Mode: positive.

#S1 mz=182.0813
Low (≤ 5 %) at m/z 95.0492 [C6H7O+ (C3H5NO2 lost)],115.0391.
Mid (5–20 %) at m/z 91.0543 [C7H7+ (C2H5NO3 lost)],150.0551,133.0497,182.0808 [C9H12NO3+ (precursor)].
High (20–50 %) at m/z 165.0548 [C9H9O3+ (NH3 lost)],123.0441 [C7H7O2+ (C2H5NO lost)],119.0493 [C8H7O+ (CH5NO2 lost)],147.0442 [C9H7O2+ (H2O + NH3 lost)].
Top (> 50 %) at m/z 136.0758 [C8H10NO+ (CH2O2 lost)].
Result: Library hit: Tyrosine; C9H11NO3; [M+H]+; NC(Cc1ccc(O)cc1)C(=O)O. Belongs to Organic acids and derivatives > Carboxylic acids and derivatives. Retention time: 56 s.

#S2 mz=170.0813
Low (≤ 5 %) at m/z 125.0599 [C7H9O2+ (CH3NO lost)],126.0551 [C6H8NO2+ (C2H4O lost)],138.0548,138.0382,100.0760,153.0910,147.0254,96.0446,84.0812.
Mid (5–20 %) at m/z 152.0707 [C8H10NO2+ (H2O lost)],84.0446 [C4H6NO+ (C4H6O2 lost)],170.0817 [C8H12NO3+ (precursor)],82.0654 [C5H8N+ (C3H4O3 lost)],153.0548 [C8H9O3+ (NH3 lost)],86.0603 [C4H8NO+ (C4H4O2 lost)],98.0601 [C5H8NO+ (C3H4O2 lost)],110.0966,124.0759 [C7H10NO+ (CH2O2 lost)].
High (20–50 %) at m/z 83.0494 [C5H7O+ (C3H5NO2 lost)],110.0602 [C6H8NO+ (C2H4O2 lost)].
Top (> 50 %) at m/z 128.0708 [C6H10NO2+ (C2H2O lost)],111.0442 [C6H7O2+ (C2H5NO lost)].
Result: Ion formula C8H12NO3+; adduct and structure open. May be an in-source fragment. Retention time: 84 s.

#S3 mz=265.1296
Low (≤ 5 %) at m/z 150.0664 [C7H8N3O+],174.1028 [C10H12N3+ (C2H5NO3 lost)],184.0869,188.0919.
Mid (5–20 %) at m/z 99.0442 [C5H7O2+],139.0979 [C6H11N4+],219.1244 [C11H15N4O+ (CH2O2 lost)].
High (20–50 %) at m/z 247.1193 [C12H15N4O2+ (H2O lost)],202.0975 [C11H12N3O+ (CH5NO2 lost)],122.0714 [C6H8N3+].
Top (> 50 %) at m/z 167.0929 [C7H11N4O+ (C5H6O2 lost)],265.1300 [C12H17N4O3+ (precursor)].
Result: Ion formula C12H17N4O3+; adduct and structure open. Retention time: 65 s.

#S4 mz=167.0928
Low (≤ 5 %) at m/z 140.0819 [C6H10N3O+ (HCN lost)],84.9599.
Mid (5–20 %) at m/z 81.0450 [C4H5N2+ (C3H6N2O lost)].
High (20–50 %) at m/z 122.0714 [C6H8N3+ (CH3NO lost)].
Top (> 50 %) at m/z 167.0930 [C7H11N4O+ (precursor)],139.0980 [C6H11N4+ (CO lost)].
Result: Ion formula C7H11N4O+; adduct and structure open. Retention time: 48 s.

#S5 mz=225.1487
Low (≤ 5 %) at m/z 95.0493 [C6H7O+],79.0545,123.1169,109.1013,179.1071,165.0912,123.0802,83.0494,149.0966,95.0856,128.9509,161.0964,121.1015,157.1012,85.0650.
Mid (5–20 %) at m/z 93.0701 [C7H9+],175.1120 [C12H15O+ (CH6O2 lost)],207.1382 [C13H19O2+ (H2O lost)],91.0544 [C7H7+],109.0650 [C7H9O+],225.1484 [C13H21O3+ (precursor)],169.0862 [C9H13O3+ (C4H8 lost)],193.1223 [C12H17O2+ (CH4O lost)],81.0702 [C6H9+],119.0857 [C9H11+],151.0761 [C9H11O2+ (C4H10O lost)],131.0857 [C10H11+ (C3H10O3 lost)],107.0856 [C8H11+],165.1277 [C11H17O+ (C2H4O2 lost)],164.9203,137.0600 [C8H9O2+ (C5H12O lost)].
High (20–50 %) at m/z 105.0700 [C8H9+].
Top (> 50 %) at m/z 151.1120 [C10H15O+ (C3H6O2 lost)],133.1013,147.1170 [C11H15+ (C2H6O3 lost)].
Result: Likely formula C13H20O3 ([M+H]+, ion C13H21O3+). Retention time: 51 s.
Structure candidates for C13H20O3 [M+H]+, most likely first: Methyl jasmonate, CCC=CCC1C(=O)CCC1CC(=O)OC: 0.22; none of these: 0.78

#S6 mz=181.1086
Low (≤ 5 %) at m/z 140.0820 [C6H10N3O+ (C2H3N lost)],163.0982 [C8H11N4+ (H2O lost)],82.9452,164.0825 [C8H10N3O+ (NH3 lost)],110.0713,163.0864,80.9480.
Mid (5–20 %) at m/z 139.0980 [C6H11N4+ (C2H2O lost)],81.0450 [C4H5N2+].
High (20–50 %) at m/z 122.0714 [C6H8N3+ (C2H5NO lost)].
Top (> 50 %) at m/z 181.1087 [C8H13N4O+ (precursor)].
Result: Ion formula C8H13N4O+; adduct and structure open. Likely class: Diazines. Retention time: 44 s.

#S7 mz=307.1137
Low (≤ 5 %) at m/z 261.1084 [C10H17N2O6+ (CH2O2 lost)],100.0757,116.0707.
Mid (5–20 %) at m/z 307.1132 [C11H19N2O8+ (precursor)],102.0550 [C4H8NO2+],86.0602 [C4H8NO+],114.0550 [C5H8NO2+],88.0394 [C3H6NO2+],128.0707 [C6H10NO2+].
High (20–50 %) at m/z 146.0813 [C6H12NO3+].
Top (> 50 %) at m/z 160.0606 [C6H10NO4+],174.0763 [C7H12NO4+],132.0656 [C5H10NO3+].
Result: Likely formula C11H18N2O8 ([M+H]+, ion C11H19N2O8+). Likely class: Carboxylic acids and derivatives. Retention time: 56 s.
Structure candidates for C11H18N2O8 [M+H]+, most likely first: CC(C(=O)O)N(CCN(CC(=O)O)CC(=O)O)CC(=O)O: 0.14; COC(=O)CN(CCN(CC(=O)O)CC(=O)O)CC(=O)O (in silico): 0.04; CC(CN(CC(=O)O)CC(=O)O)N(CC(=O)O)CC(=O)O: 0.03; none of these: 0.79

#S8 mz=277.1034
Low (≤ 5 %) at m/z 249.1086,169.1338,277.1019 [C10H17N2O7+ (precursor)],231.0979,141.1024,160.0607.
Mid (5–20 %) at m/z 215.1394,130.0500 [C5H8NO3+],116.0708 [C5H10NO2+].
Top (> 50 %) at m/z 144.0657 [C6H10NO3+].
Result: Likely formula C10H16N2O7 ([M+H]+, ion C10H17N2O7+). Likely class: Carboxylic acids and derivatives. Retention time: 54 s.
Structure candidates for C10H16N2O7 [M+H]+, most likely first: O=CCN(CCN(CC(=O)O)CC(=O)O)CC(=O)O: 0.49; .gamma.-Glutamyl-L-glutamic Acid, NC(CCC(=O)NC(CCC(=O)O)C(=O)O)C(=O)O: 0.06; none of these: 0.45

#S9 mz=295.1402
Low (≤ 5 %) at m/z 151.0979 [C7H11N4+],149.0822 [C7H9N4+],81.0449 [C4H5N2+],277.1313,179.0928,197.1034,123.0789,84.0810,110.0713.
High (20–50 %) at m/z 122.0713 [C6H8N3+].
Top (> 50 %) at m/z 295.1404 [C13H19N4O4+ (precursor)],265.1298 [C12H17N4O3+ (CH2O lost)].
Result: Ion formula probably C13H19N4O4+. Retention time: 65 s.

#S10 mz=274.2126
Low (≤ 5 %) at m/z 185.1290,239.0920,257.1013,161.0929 [C6H13N2O3+],197.1648 [C11H21N2O+ (C2H7NO2 lost)],239.1273,130.0868 [C6H12NO2+],221.0812,111.0440,143.1183 [C7H15N2O+],214.1267,211.1088,79.0671,130.0507 [C5H8NO3+],225.1588,123.0439,114.0549,93.0696,147.0815 [C10H11O+].
Mid (5–20 %) at m/z 157.1342 [C8H17N2O+],242.1867 [C12H24N3O2+ (CH4O lost)],85.0285,229.1184,256.2022 [C13H26N3O2+ (H2O lost)],257.1865 [C13H25N2O3+ (NH3 lost)].
High (20–50 %) at m/z 84.0810 [C5H10N+].
Top (> 50 %) at m/z 161.1287 [C7H17N2O2+],144.1021 [C7H14NO2+],274.2129 [C13H28N3O3+ (precursor)],86.0966 [C5H12N+],129.1023 [C6H13N2O+].
Result: Level 3: related to the [M+H]+ ion of H-Lys-Leu-OH, CC(C)CC(NC(=O)C(N)CCCCN)C(=O)O, with +CH2 (+14.0157 Da). So [M+H]+ of C13H27N3O3. The formula is firmer than the structure. Retention time: 67 s.

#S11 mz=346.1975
Low (≤ 5 %) at m/z 229.1552 [C11H21N2O3+],112.0394 [C5H6NO2+],154.0865,264.1350,185.0811,136.0998,329.1717,86.0966,189.1233.
Mid (5–20 %) at m/z 140.0707 [C7H10NO2+],328.1873 [C15H26N3O5+ (H2O lost)],172.0968 [C8H14NO3+],246.1815 [C11H24N3O3+].
Top (> 50 %) at m/z 346.1978 [C15H28N3O6+ (precursor)],158.0814 [C7H12NO3+].
Result: Likely formula C15H27N3O6 ([M+H]+, ion C15H28N3O6+). Likely class: Carboxylic acids and derivatives. Retention time: 58 s.
Structure candidates for C15H27N3O6 [M+H]+, most likely first: O=C(O)CCC(=O)NCCCCNCCCNC(=O)CCC(=O)O (in silico): 0.22; none of these: 0.78

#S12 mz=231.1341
Low (≤ 5 %) at m/z 86.0968 [C5H12N+],126.0912 [C7H12NO+],129.1021,102.0915,84.0444,95.0493,107.0857,79.0547,84.0811,111.0439,157.0977.
Mid (5–20 %) at m/z 130.0864 [C6H12NO2+],189.1236 [C8H17N2O3+ (C2H2O lost)],231.1312,203.1028 [C8H15N2O4+ (C2H4 lost)],116.0707 [C5H10NO2+],102.0553 [C4H8NO2+],171.1131 [C8H15N2O2+ (C2H4O2 lost)],154.0869 [C8H12NO2+ (C2H7NO2 lost)].
High (20–50 %) at m/z 213.1235 [C10H17N2O3+ (H2O lost)].
Top (> 50 %) at m/z 112.0758 [C6H10NO+],172.0970 [C8H14NO3+ (C2H5NO lost)].
Result: Likely formula C10H18N2O4 ([M+H]+, ion C10H19N2O4+). Likely class: Carboxylic acids and derivatives. Retention time: 73 s.

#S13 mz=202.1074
Low (≤ 5 %) at m/z 125.0599 [C7H9O2+ (C2H7NO2 lost)],156.1384,99.0442 [C5H7O2+],124.0759,142.0865,100.0758,112.0217,184.0965,167.0704.
Mid (5–20 %) at m/z 126.0551 [C6H8NO2+ (C3H8O2 lost)],83.0493 [C5H7O+],84.0446 [C4H6NO+],110.0602 [C6H8NO+ (C3H8O3 lost)],82.0653 [C5H8N+],152.0707 [C8H10NO2+ (CH6O2 lost)],102.0914 [C5H12NO+],98.0602 [C5H8NO+],86.0602 [C4H8NO+],202.1071 [C9H16NO4+ (precursor)].
High (20–50 %) at m/z 170.0815 [C8H12NO3+ (CH4O lost)].
Top (> 50 %) at m/z 128.0707 [C6H10NO2+ (C3H6O2 lost)],111.0442 [C6H7O2+ (C3H9NO2 lost)].
Result: Ion formula C9H16NO4+; adduct and structure open. Retention time: 82 s.

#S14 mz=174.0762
Low (≤ 5 %) at m/z 156.0656 [C7H10NO3+ (H2O lost)],132.0656 [C5H10NO3+ (C2H2O lost)],114.0915,112.0757,132.1216,142.0500,100.0759,124.0395.
Mid (5–20 %) at m/z 128.0707 [C6H10NO2+ (CH2O2 lost)],96.0445 [C5H6NO+ (C2H6O3 lost)],146.0813 [C6H12NO3+ (CO lost)],115.0944.
High (20–50 %) at m/z 174.0765 [C7H12NO4+ (precursor)],86.0602 [C4H8NO+ (C3H4O3 lost)],115.0755 [C6H11O2+ (CHNO2 lost)].
Top (> 50 %) at m/z 114.0551 [C5H8NO2+ (C2H4O2 lost)],102.0551 [C4H8NO2+ (C3H4O2 lost)].
Result: Ion formula C7H12NO4+; adduct and structure open. Likely class: Carboxylic acids and derivatives. Retention time: 62 s.

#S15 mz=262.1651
Low (≤ 5 %) at m/z 144.1021,185.0808,103.0393,86.0967,203.0916,188.0916,87.1000,101.0601.
High (20–50 %) at m/z 145.0497 [C6H9O4+].
Top (> 50 %) at m/z 85.0286 [C4H5O2+],262.1656 [C12H24NO5+ (precursor)].
Result: [M+H]+ of CAR 5:0;O, C12H23NO5 (rule-based lipid annotation). Retention time: 61 s.

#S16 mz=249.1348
Low (≤ 5 %) at m/z 100.0758 [C5H10NO+],164.1059,178.0977 [C9H12N3O+ (C3H5NO lost)],176.1185,231.1251,163.0866,110.0601,137.0821,203.1296,186.1026,110.0714,150.0678,149.0950.
Mid (5–20 %) at m/z 81.0449 [C4H5N2+],204.1134 [C11H14N3O+ (CH3NO lost)],124.0871 [C6H10N3+].
High (20–50 %) at m/z 221.1400,122.0714 [C6H8N3+],123.0792.
Top (> 50 %) at m/z 249.1350 [C12H17N4O2+ (precursor)].
Result: Likely formula C12H16N4O2 ([M+H]+, ion C12H17N4O2+). Likely class: Diazines. Retention time: 78 s.
Structure candidates for C12H16N4O2 [M+H]+, most likely first: CC(=CC=CO)N(C=O)Cc1cnc(C)nc1N (in silico): 0.13; none of these: 0.87

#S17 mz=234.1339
Low (≤ 5 %) at m/z 104.0709 [C4H10NO2+],86.0602 [C4H8NO+],207.0503,86.9928,97.0647,104.0191,199.0972,88.0759,143.0706,202.1439,129.0546,129.0910,101.0598,181.0861,216.1221.
Mid (5–20 %) at m/z 83.0494 [C5H7O+],110.0602 [C6H8NO+],84.0445 [C4H6NO+],173.0811 [C8H13O4+ (C2H7NO lost)],155.0705 [C8H11O3+ (C2H9NO2 lost)],152.0707 [C8H10NO2+ (C2H10O3 lost)],99.0442 [C5H7O2+],202.1075 [C9H16NO4+ (CH4O lost)],82.0655 [C5H8N+],120.0808 [C8H10N+],105.0034,98.0603 [C5H8NO+],142.0866 [C7H12NO2+ (C3H8O3 lost)],184.0968 [C9H14NO3+ (CH6O2 lost)],124.0758 [C7H10NO+],125.0598 [C7H9O2+].
High (20–50 %) at m/z 217.1075 [C10H17O5+ (NH3 lost)],126.0551 [C6H8NO2+].
Top (> 50 %) at m/z 170.0814 [C8H12NO3+ (C2H8O2 lost)],128.0707 [C6H10NO2+],111.0442 [C6H7O2+].
Result: Likely formula C10H19NO5 ([M+H]+, ion C10H20NO5+). Likely class: Organooxygen compounds. Retention time: 78 s.

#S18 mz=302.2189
Low (≤ 5 %) at m/z 253.1662 [C12H21N4O2+ (CH7NO lost)],189.1347 [C7H17N4O2+],115.0866 [C5H11N2O+],112.0868 [C5H10N3+],243.1709 [C12H23N2O3+ (CH5N3 lost)],147.1126 [C6H15N2O2+],270.1926,242.1859,268.1664,116.0707,128.1182,129.1025,185.1031,84.0810.
Mid (5–20 %) at m/z 130.0864 [C6H12NO2+],285.1926 [C13H25N4O3+ (NH3 lost)].
High (20–50 %) at m/z 86.0966 [C5H12N+],172.1082 [C7H14N3O2+],156.1133 [C7H14N3O+].
Top (> 50 %) at m/z 302.2189 [C13H28N5O3+ (precursor)].
Result: Likely formula C13H27N5O3 ([M+H]+, ion C13H28N5O3+). Likely class: Carboxylic acids and derivatives. Retention time: 79 s.

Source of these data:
Organism: Pseudo-nitzschia cuspidata
Mass spectrometer: Q Exactive
Sample: treatment: jasmonic acid; method: Q Exactive
Data set: 220420 PcuspJA EnvMetabOrbi
Repository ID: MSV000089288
